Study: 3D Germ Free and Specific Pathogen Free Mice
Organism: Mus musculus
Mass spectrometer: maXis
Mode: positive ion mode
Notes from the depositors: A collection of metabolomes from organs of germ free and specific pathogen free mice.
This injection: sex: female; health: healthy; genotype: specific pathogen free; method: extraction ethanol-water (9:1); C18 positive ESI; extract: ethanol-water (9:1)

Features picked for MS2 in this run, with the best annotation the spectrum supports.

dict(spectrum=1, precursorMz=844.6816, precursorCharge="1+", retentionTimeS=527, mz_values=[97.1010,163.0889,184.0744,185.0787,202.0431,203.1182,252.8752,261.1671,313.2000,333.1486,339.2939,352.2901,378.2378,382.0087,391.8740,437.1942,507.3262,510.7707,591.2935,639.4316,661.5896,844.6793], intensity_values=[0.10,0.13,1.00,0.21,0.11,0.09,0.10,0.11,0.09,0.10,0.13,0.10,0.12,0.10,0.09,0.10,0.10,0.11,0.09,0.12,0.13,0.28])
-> Lipid: PC 40:1 (C48H94NO8P, [M+H]+). Only the total of carbons and double bonds is known.

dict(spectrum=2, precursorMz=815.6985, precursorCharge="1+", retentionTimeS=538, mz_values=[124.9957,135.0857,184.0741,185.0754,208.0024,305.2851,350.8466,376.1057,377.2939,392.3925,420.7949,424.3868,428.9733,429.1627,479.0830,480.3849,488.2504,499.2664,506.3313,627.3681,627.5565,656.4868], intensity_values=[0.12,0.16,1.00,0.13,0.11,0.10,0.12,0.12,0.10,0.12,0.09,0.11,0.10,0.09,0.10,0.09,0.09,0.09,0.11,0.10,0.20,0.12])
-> Lipid: SM 42:1;O2 (C47H95N2O6P, [M+H]+). Sum composition; the individual chains are not resolved.

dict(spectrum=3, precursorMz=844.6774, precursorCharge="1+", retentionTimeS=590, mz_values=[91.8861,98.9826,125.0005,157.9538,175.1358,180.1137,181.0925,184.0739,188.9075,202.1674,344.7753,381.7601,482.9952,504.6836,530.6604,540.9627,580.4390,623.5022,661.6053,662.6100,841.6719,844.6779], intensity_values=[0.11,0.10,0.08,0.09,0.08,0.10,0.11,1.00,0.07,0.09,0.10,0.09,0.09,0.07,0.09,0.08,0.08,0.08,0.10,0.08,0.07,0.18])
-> Fragments: 662.6100 C42H80NO4+, 623.5022 C34H72O7P+, 184.0739 C5H15NO4P+, 125.0005 C2H6O4P+. Lipid: PC 40:1 (C48H94NO8P, [M+H]+).

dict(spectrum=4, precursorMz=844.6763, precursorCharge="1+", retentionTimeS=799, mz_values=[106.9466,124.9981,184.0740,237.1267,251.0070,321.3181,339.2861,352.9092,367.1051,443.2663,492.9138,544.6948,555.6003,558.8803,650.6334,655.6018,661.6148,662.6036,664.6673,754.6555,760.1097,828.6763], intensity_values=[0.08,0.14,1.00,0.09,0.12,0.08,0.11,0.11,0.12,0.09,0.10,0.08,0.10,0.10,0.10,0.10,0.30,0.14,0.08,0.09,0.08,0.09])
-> [M+H]+ of PC 40:1, C48H94NO8P (rule-based lipid annotation). Sum composition; the individual chains are not resolved.
